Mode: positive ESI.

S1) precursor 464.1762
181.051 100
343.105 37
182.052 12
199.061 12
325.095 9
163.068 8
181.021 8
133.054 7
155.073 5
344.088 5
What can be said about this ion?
The ion is C19H30NO12+. Eluted at 2.3 min.
Fragment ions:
181.051 C9H9O4+
199.061 C9H11O5+

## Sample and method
Sample origin: Citrus sinensis
Instrument: maXis 4G
Study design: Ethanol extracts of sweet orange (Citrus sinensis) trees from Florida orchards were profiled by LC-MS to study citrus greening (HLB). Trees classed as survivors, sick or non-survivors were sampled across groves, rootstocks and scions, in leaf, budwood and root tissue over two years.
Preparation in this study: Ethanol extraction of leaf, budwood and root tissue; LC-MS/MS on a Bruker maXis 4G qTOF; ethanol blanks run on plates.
Disease rating: 3
Setting: orchard grove
Material: Roots
Extract: ethanol
Genotype: rootstock Cleopatra Mandarin
Strain: Temple scion
Data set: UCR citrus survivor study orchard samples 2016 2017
